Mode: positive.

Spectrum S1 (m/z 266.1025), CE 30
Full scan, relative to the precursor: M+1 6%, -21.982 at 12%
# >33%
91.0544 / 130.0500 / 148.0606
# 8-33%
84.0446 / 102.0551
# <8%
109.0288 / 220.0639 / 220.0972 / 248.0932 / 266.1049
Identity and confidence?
[M+H]+ of N-Phenylacetylglutamic acid (C13H15NO5); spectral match. O=C(O)CCC(NC(=O)Cc1ccccc1)C(=O)O. Belongs to Organic acids and derivatives / Carboxylic acids and derivatives. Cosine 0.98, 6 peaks. tR 391 s.
Annotated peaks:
  266.1049 C13H16NO5+ precursor
  220.0972 C12H14NO3+ loss of CH2O2
  148.0606 C5H10NO4+ from *NC(CCC(=O)O)C(=O)O
  130.0500 C5H8NO3+
  102.0551 C4H8NO2+
  91.0544 C7H7+ benzyl/tropylium
  84.0446 C4H6NO+

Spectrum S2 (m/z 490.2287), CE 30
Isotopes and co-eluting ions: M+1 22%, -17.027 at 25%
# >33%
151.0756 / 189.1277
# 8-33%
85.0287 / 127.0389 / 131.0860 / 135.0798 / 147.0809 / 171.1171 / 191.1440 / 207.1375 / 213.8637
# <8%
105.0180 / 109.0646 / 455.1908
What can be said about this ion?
Likely formula C22H32O11 ([M+NH4]+, ion C22H36NO11+). tR 392 s.
Annotated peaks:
  455.1908 C22H31O10+ loss of H2O + NH3
  207.1375 C13H19O2+
  191.1440 C13H19O+
  189.1277 C13H17O+
  171.1171 C13H15+
  151.0756 C9H11O2+
  147.0809 C10H11O+
  135.0798 C9H11O+
  131.0860 C10H11+
  127.0389 C6H7O3+
  109.0646 C7H9O+
  85.0287 C4H5O2+

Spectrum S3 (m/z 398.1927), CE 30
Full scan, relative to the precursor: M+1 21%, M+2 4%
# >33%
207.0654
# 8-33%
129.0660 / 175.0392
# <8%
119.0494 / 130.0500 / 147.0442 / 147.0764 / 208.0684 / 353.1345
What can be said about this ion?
Likely formula C18H24N2O7 ([M+NH4]+, ion C18H28N3O7+). Class: Carboxylic acids and derivatives. tR 392 s.
Annotated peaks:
  207.0654 C11H11O4+
  175.0392 C10H7O3+
  147.0764 C5H11N2O3+
  129.0660 C5H9N2O2+
Candidates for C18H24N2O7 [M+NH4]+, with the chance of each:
  13% CCOc1c(OC)cc(C=CC(=O)NC(CCC(N)=O)C(=O)O)cc1OC (in silico)
  87% not listed

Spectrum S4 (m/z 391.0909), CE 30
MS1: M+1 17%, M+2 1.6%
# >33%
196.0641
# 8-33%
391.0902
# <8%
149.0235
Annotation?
Likely formula C16H20N2O7 ([M+K]+, ion C16H20KN2O7+). Class: Carboxylic acids and derivatives. This ion alone may not settle the call. tR 393 s.
Annotated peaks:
  391.0902 C16H20KN2O7+ precursor
  196.0641 C12H8N2O+•

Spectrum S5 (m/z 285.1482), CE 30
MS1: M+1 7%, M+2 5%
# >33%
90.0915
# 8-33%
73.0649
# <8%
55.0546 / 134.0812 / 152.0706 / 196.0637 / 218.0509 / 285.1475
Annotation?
C10H25N2O5S+ fits the precursor and fragments; [M+H]+ of C10H24N2O5S. Structure not assigned. tR 394 s.
Annotated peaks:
  285.1475 C10H25N2O5S+ precursor
  196.0637 C6H14NO4S+ loss of C4H11NO
  152.0706 C8H10NO2+
  134.0812 C5H12NO3+
  90.0915 C4H12NO+
  73.0649 C4H9O+

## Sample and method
Species: Arabidopsis thaliana
Mass spectrometer: Thermo Q Exactive HF hybrid Orbitrap
Method: HILIC amide, positive mode
Material: plant tissue
Study: Arabidopsis Nit1 knockout metabolomics
Repository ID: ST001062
